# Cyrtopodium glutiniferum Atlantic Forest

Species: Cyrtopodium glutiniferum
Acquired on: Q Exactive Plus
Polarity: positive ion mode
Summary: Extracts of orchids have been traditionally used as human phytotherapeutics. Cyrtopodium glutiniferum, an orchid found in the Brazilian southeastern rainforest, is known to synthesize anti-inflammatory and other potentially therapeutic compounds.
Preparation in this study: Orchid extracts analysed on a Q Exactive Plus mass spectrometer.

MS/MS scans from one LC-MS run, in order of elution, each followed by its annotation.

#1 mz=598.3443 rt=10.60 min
81.071,49%[C6H9+] 95.086,22%[C7H11+] 105.070,19%[C8H9+] 107.050,25%[C7H7O+] 107.086,27%[C8H11+] 109.102,24%[C8H13+] 119.086,33%[C9H11+] 133.102,21%[C10H13+] 135.117,75%[C10H15+] 143.107,37%[C8H15O2+] 203.180,44%[C15H23+] 221.191,100%[C15H25O+] 239.201,24%[C15H27O2+] 421.220,21%
Interpretation: C27H52NO13+; most likely C27H48O13 as [M+NH4]+. No structure assigned. Estimated probability 0.99.

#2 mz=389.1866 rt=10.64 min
107.050,100%[C7H7O+] 108.053,8% 131.050,11%[C9H7O+] 144.082,9%[C10H10N+] 159.092,9%[C10H11N2+] 160.076,31%[C10H10NO+] 177.103,25%[C10H13N2O+] 192.147,8% 209.154,7% 210.158,14% 265.134,6% 283.145,28%[C17H19N2O2+] 284.148,6% 389.187,26%[precursor]
Interpretation: Ion formula probably C24H25N2O3+. Estimated probability 0.65.

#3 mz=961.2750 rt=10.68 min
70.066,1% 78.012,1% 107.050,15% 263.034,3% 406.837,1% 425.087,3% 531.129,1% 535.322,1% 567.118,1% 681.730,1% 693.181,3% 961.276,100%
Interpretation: No confident match or formula.

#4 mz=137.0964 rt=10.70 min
67.055,10%[C5H7+ (loss of C4H6O)] 81.071,6%[C6H9+ (loss of C3H4O)] 91.055,4%[C7H7+ (loss of C2H6O)] 94.042,8%[C6H6O+•] 95.086,4%[C7H11+ (loss of C2H2O)] 107.050,4%[C7H7O+ (loss of C2H6)] 109.102,20%[C8H13+ (loss of CO)] 110.061,5% 119.086,10%[C9H11+ (loss of H2O)] 121.065,4%[C8H9O+ (loss of CH4)] 122.037,24% 122.073,32%[C8H10O+•] 123.076,4% 137.096,100%[precursor]
Interpretation: C9H13O+; most likely C9H12O as [M+H]+. No structure assigned. Estimated probability 0.96.
Ranked candidates for C9H12O [M+H]+: 18% Mesitol, Cc1cc(C)c(O)c(C)c1 | 18% 2,4,4-trimethylcyclohexa-2,5-dien-1-one, CC1=CC(C)(C)C=CC1=O | 6% 2,3,6-Trimethylphenol, Cc1ccc(C)c(O)c1C | 5% 3,4,5-trimethylphenol, Cc1cc(O)cc(C)c1C | 4% 2,3,5-trimethylphenol, Cc1cc(C)c(C)c(O)c1 | 49% something else

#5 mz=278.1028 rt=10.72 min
57.071,7%[C4H9+] 103.055,19%[C8H7+] 130.050,10%[C5H8NO3+] 131.050,100%[C9H7O+] 132.053,10% 133.065,8%[C9H9O+] 149.024,59%[C8H5O3+] 161.060,11%[C10H9O2+] 181.050,26%[C9H9O4+ (loss of C5H7NO)] 189.056,7%[C11H9O3+ (loss of C3H7NO2)] 193.086,6%[C11H13O3+ (loss of C3H3NO2)] 221.081,33%[C12H13O4+ (loss of C2H3NO)] 251.091,5% 278.102,15%[precursor]
Interpretation: Ion formula C14H16NO5+; adduct and structure open. Estimated probability 0.99.

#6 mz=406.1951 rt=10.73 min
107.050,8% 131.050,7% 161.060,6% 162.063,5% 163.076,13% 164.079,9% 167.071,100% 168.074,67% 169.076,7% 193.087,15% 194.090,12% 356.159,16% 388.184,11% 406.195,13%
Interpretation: No confident match or formula.

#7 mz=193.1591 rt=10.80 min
81.071,20%[C6H9+] 83.050,23%[C5H7O+] 95.086,40%[C7H11+ (loss of C6H10O)] 105.070,22%[C8H9+ (loss of C5H12O)] 107.086,34%[C8H11+ (loss of C5H10O)] 109.102,62%[C8H13+ (loss of C5H8O)] 119.086,39%[C9H11+ (loss of C4H10O)] 121.102,26%[C9H13+ (loss of C4H8O)] 123.081,30%[C8H11O+ (loss of C5H10)] 133.102,38%[C10H13+ (loss of C3H8O)] 135.117,77%[C10H15+ (loss of C3H6O)] 137.096,25%[C9H13O+ (loss of C4H8)] 175.149,42%[C13H19+ (loss of H2O)] 193.159,100%[precursor]
Interpretation: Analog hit: 12-Hydroxy lauric acid | O=C(O)CCCCCCCCCCCO | [M+H-2H2O]+ | delta +12.0000 | +C. Ion formula C13H21O+. Treat the relationship as a lead only.

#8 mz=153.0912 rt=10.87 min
75.045,44%[C3H7O2+ (loss of C6H6)] 79.055,9%[C6H7+ (loss of C3H6O2)] 80.050,10% 91.055,26%[C7H7+ (loss of C2H6O2)] 93.071,16%[C7H9+ (loss of C2H4O2)] 95.050,17%[C6H7O+ (loss of C3H6O)] 98.061,10% 108.045,31% 121.065,86%[C8H9O+ (loss of CH4O)] 125.071,12% 126.056,54% 136.076,21% 138.068,23%[C8H10O2+•] 153.092,100%[precursor]
Interpretation: Ion formula C9H13O2+; adduct and structure open. Estimated probability 1.00.

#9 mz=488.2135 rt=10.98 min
73.029,19%[C3H5O2+] 85.029,55%[C4H5O2+] 85.065,17%[C5H9O+] 91.055,100%[C7H7+] 97.029,19%[C5H5O2+] 107.050,19%[C7H7O+] 117.071,18%[C9H9+] 127.039,21%[C6H7O3+] 141.056,17%[C7H9O3+] 145.065,65%[C10H9O+] 179.071,97%[C10H11O3+] 189.055,78%[C11H9O3+] 207.066,39%[C11H11O4+] 225.076,89%[C11H13O5+]
Interpretation: C22H34NO11+; most likely C22H30O11 as [M+NH4]+. No structure assigned. Estimated probability 0.98.

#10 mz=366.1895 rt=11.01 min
85.029,1%[C4H5O2+] 107.050,11%[C7H7O+] 127.040,1%[C6H7O3+] 128.033,5%[C3H7NNaO3+] 137.060,1%[C8H9O2+] 138.055,3%[C7H8NO2+] 141.128,4%[C9H17O+] 229.097,4% 261.147,10%[C14H22NaO3+] 279.156,6% 304.189,4%[C16H27NNaO3+ (loss of CH2O3)] 335.139,3% 348.180,7%[C17H27NNaO5+ (loss of H2O)] 366.190,100%[precursor]
Interpretation: C17H29NNaO6+; most likely C17H29NO6 as [M+Na]+. No structure assigned. Estimated probability 0.98.

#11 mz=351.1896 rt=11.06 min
60.045,7%[C2H6NO+] 69.034,5%[C4H5O+] 85.029,6%[C4H5O2+] 97.029,3%[C5H5O2+] 151.048,11%[C5H8N2NaO2+] 152.032,7%[C5H7NNaO3+] 161.060,9%[C10H9O2+] 169.059,10%[C5H10N2NaO3+] 189.055,46%[C11H9O3+] 190.058,12% 204.136,10%[C11H19NNaO+] 223.130,5%[C8H19N2O5+] 334.163,7%[C16H25NNaO5+ (loss of NH3)] 351.190,100%[precursor]
Interpretation: C16H28N2NaO5+; most likely C16H28N2O5 as [M+Na]+. No structure assigned. Likely class: Carboxylic acids and derivatives. Estimated probability 0.97.

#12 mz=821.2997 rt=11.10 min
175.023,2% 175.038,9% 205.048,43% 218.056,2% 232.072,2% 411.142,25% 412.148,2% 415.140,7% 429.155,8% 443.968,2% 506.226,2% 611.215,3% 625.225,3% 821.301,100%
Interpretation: Not annotated.

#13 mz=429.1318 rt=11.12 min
74.061,12% 86.097,8% 107.050,19%[C7H7O+] 120.066,13% 123.044,10%[C7H7O2+] 217.048,10%[C7H14KO5+] 232.071,100% 233.074,17% 251.081,10% 261.103,10% 307.109,19% 308.112,8% 394.258,9% 412.272,13%
Interpretation: C21H26KO7+; most likely C21H26O7 as [M+K]+. No structure assigned. Another ion of the same compound would help confirm this. Estimated probability 0.92.

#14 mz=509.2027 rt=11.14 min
107.050,81%[C7H7O+] 137.060,17%[C8H9O2+] 145.065,13%[C10H9O+] 167.071,80%[C9H11O3+] 181.050,71%[C9H9O4+] 205.087,15%[C12H13O3+] 218.058,17%[C12H10O4+•] 233.081,100%[C13H13O4+] 235.097,16%[C13H15O4+] 263.093,24%[C14H15O5+] 417.155,26%[C22H25O8+ (loss of C3H8O3)] 491.193,73%[C25H31O10+ (loss of H2O)] 492.197,27% 509.198,17%
Interpretation: C25H33O11+; most likely C25H32O11 as [M+H]+. No structure assigned. Estimated probability 0.98.

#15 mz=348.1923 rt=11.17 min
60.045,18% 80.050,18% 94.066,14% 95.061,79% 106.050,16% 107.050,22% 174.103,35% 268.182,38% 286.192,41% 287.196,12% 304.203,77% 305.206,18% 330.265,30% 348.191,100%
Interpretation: No annotation.

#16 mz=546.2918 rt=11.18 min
70.066,46% 84.081,12% 107.050,21%[C7H7O+] 239.180,42%[C18H23+] 257.191,95%[C18H25O+] 258.194,12% 285.186,100%[C19H25O2+] 303.197,88%[C19H27O3+] 304.200,13% 331.191,93% 332.194,17% 349.200,76% 500.158,19% 501.161,14%
Interpretation: Ion formula C26H44NO11+; adduct and structure open. Likely class: Prenol lipids. Estimated probability 0.99.

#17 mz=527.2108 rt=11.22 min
70.066,1% 107.050,4%[C7H7O+] 137.060,2%[C8H9O2+] 261.147,3%[C14H22NaO3+] 279.158,23%[C14H24NaO4+] 280.162,3% 307.151,1% 423.200,2% 441.211,17%[C20H34NaO9+ (loss of C3H2O3)] 442.215,4% 483.222,25%[C22H36NaO10+ (loss of CO2)] 484.225,9% 527.211,100%[precursor]
Interpretation: C23H36NaO12+; most likely C23H36O12 as [M+Na]+. No structure assigned. Estimated probability 0.96.

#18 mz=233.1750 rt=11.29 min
55.055,31%[C4H7+] 81.071,65%[C6H9+] 83.086,42%[C6H11+] 88.040,33% 95.086,80%[C7H11+] 105.071,52%[C8H9+] 119.086,48%[C9H11+] 126.092,83% 133.102,29%[C10H13+] 135.117,30%[C10H15+ (loss of C2H10O4)] 143.118,81% 161.133,100%[C12H17+ (loss of H8O4)] 179.144,90%[C12H19O+ (loss of 3 H2O)] 201.124,56%
Interpretation: C12H25O4+; most likely C12H24O4 as [M+H]+. No structure assigned. Estimated probability 0.93.

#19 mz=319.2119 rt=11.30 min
67.055,32%[C5H7+] 69.071,42%[C5H9+] 79.055,28%[C6H7+] 81.071,35%[C6H9+] 83.086,40%[C6H11+] 93.070,37%[C7H9+] 95.050,38%[C6H7O+] 105.070,35%[C8H9+] 107.086,48%[C8H11+] 125.097,96%[C8H13O+] 206.117,55% 247.169,33% 265.180,100%[C16H25O3+ (loss of 3 H2O)] 283.192,57%[C16H27O4+ (loss of 2 H2O)]
Interpretation: C16H31O6+; most likely C16H30O6 as [M+H]+. No structure assigned. Estimated probability 0.98.

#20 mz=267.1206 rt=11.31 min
67.055,73%[C5H7+] 81.071,100%[C6H9+] 87.045,36%[C4H7O2+] 93.071,26%[C7H9+] 95.086,85%[C7H11+] 101.060,20%[C5H9O2+] 107.086,20%[C8H11+] 109.102,49%[C8H13+] 119.086,22%[C9H11+] 121.102,21%[C9H13+] 123.117,24%[C9H15+] 133.102,26%[C10H13+] 203.180,21% 267.121,86%[precursor]
Interpretation: Ion formula C12H20NaO5+; adduct and structure open. Another ion of the same compound would help confirm this. Estimated probability 0.93.

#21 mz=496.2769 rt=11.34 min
81.071,81%[C6H9+] 84.082,13% 85.029,53%[C4H5O2+] 95.086,10%[C7H11+] 97.029,17%[C5H5O2+] 127.039,18%[C6H7O3+] 137.133,100%[C10H17+] 145.050,22%[C6H9O4+] 317.197,14%[C16H29O6+] 325.114,12% 350.233,13% 351.214,11% 369.225,12% 453.211,32%
Interpretation: C22H42NO11+; most likely C22H38O11 as [M+NH4]+. No structure assigned. Estimated probability 0.94.
Ranked candidates for C22H38O11 [M+NH4]+: 12% Jasminoside N, CC(C)=CCCC(C)=CCOC1OC(COC2OC(CO)C(O)C(O)C2O)C(O)C(O)C1O | 9% C=CC(C)(CCC=C(C)C)OC1OC(CO)C(OC2OC(CO)C(O)C(O)C2O)C(O)C1O | 6% CC(C)=CCCC(C)=CCOC1OC(CO)C(OC2OC(CO)C(O)C(O)C2O)C(O)C1O | 3% C=CC(C)(CCC=C(C)C)OC1OC(COC2OC(CO)C(O)C(O)C2O)C(O)C(O)C1O (in silico) | 70% something else

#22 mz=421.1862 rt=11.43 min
107.050,6%[C7H7O+] 123.045,46%[C7H7O2+] 151.039,12%[C8H7O3+] 153.055,11%[C8H9O3+] 167.071,67%[C9H11O3+] 168.042,7% 183.066,100%[C9H11O4+] 184.069,9% 193.086,10%[C11H13O3+] 233.118,16%[C14H17O3+] 371.151,9%[C21H23O6+ (loss of CH6O2)] 403.176,28%[C22H27O7+ (loss of H2O)] 404.180,8% 421.188,20%[precursor]
Interpretation: C22H29O8+; most likely C22H28O8 as [M+H]+. No structure assigned. Estimated probability 0.92.
Ranked candidates for C22H28O8 [M+H]+: 16% COc1cc(CC2COCC2Cc2cc(OC)c(O)c(OC)c2O)cc(OC)c1O (in silico) | 84% something else

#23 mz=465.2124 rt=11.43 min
98.097,61% 123.045,8%[C7H7O2+] 161.060,8%[C10H9O2+] 167.071,43%[C9H11O3+] 174.068,9% 181.086,11%[C10H13O3+] 183.066,9%[C9H11O4+] 189.092,37%[C12H13O2+] 201.091,11%[C13H13O2+] 219.102,100%[C13H15O3+] 220.106,17% 361.165,29%[C20H25O6+] 389.161,11%[C21H25O7+ (loss of C3H8O2)] 435.203,10%[C23H31O8+ (loss of CH2O)]
Interpretation: C24H33O9+; most likely C24H32O9 as [M+H]+. No structure assigned. Estimated probability 0.98.

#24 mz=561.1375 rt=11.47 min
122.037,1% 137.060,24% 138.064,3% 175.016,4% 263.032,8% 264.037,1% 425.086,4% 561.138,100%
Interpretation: Unassigned.

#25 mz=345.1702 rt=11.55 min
79.055,9%[C6H7+] 81.071,23%[C6H9+] 95.086,14%[C7H11+] 107.050,100%[C7H7O+] 109.066,20%[C7H9O+] 123.081,16%[C8H11O+] 137.060,42%[C8H9O2+] 163.076,14%[C10H11O2+] 167.071,11%[C9H11O3+] 257.118,10%[C16H17O3+ (loss of C4H8O2)] 291.196,44% 309.209,13% 313.106,11% 327.098,14%
Interpretation: C20H25O5+; most likely C20H24O5 as [M+H]+. No structure assigned. Estimated probability 0.93.

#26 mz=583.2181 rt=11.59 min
103.055,21%[C8H7+] 105.071,32%[C8H9+] 107.050,14%[C7H7O+] 131.050,52%[C9H7O+] 133.065,34%[C9H9O+] 137.060,21%[C8H9O2+] 151.039,12%[C8H7O3+] 161.060,100%[C10H9O2+] 162.063,13% 163.075,11% 167.071,15%[C9H11O3+] 179.071,18%[C10H11O3+] 243.102,23%[C15H15O3+] 339.122,12%
Interpretation: Ion formula C31H35O11+; adduct and structure open. Estimated probability 0.93.

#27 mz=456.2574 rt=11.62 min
72.082,3%[C4H10N+] 84.082,8%[C5H10N+] 86.097,9%[C5H12N+] 185.166,2% 213.161,2% 245.186,2% 351.215,21%[C18H32NaO5+] 352.218,4% 369.226,6%[C18H34NaO6+ (loss of C3H5NO2)] 394.257,14%[C20H37NNaO5+ (loss of CH2O3)] 395.260,3% 438.249,10%[C21H37NNaO7+ (loss of H2O)] 439.252,3% 456.259,100%[precursor]
Interpretation: C21H39NNaO8+; most likely C21H39NO8 as [M+Na]+. No structure assigned. Estimated probability 0.93.

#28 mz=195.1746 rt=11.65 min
67.055,40%[C5H7+] 69.071,35%[C5H9+] 71.050,48%[C4H7O+] 79.055,42%[C6H7+] 81.071,64%[C6H9+] 93.071,52%[C7H9+] 97.066,69%[C6H9O+ (loss of C7H14)] 107.050,80% 107.086,35%[C8H11+ (loss of C5H12O)] 109.102,100%[C8H13+ (loss of C5H10O)] 121.102,41%[C9H13+ (loss of C4H10O)] 135.081,32% 163.076,33% 167.071,35%
Interpretation: Ion formula C13H23O+; adduct and structure open. Estimated probability 1.00.

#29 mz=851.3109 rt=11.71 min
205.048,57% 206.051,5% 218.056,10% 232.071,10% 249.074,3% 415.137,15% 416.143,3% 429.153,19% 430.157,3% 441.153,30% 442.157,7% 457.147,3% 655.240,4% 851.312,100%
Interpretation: Not annotated.

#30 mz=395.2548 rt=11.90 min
106.050,3% 122.061,5%[C7H8NO+] 179.131,8% 192.139,3% 262.217,10%[C17H28NO+] 290.212,100%[C18H28NO2+] 291.216,25% 308.223,16%[C18H30NO3+ (loss of C3H5NO2)] 309.226,4% 333.254,5%[C20H33N2O2+ (loss of CH2O3)] 377.245,9%[C21H33N2O4+ (loss of H2O)] 395.255,94%[precursor]
Interpretation: C21H35N2O5+; most likely C21H34N2O5 as [M+H]+. No structure assigned. Likely class: Carboxylic acids and derivatives. Estimated probability 0.73.
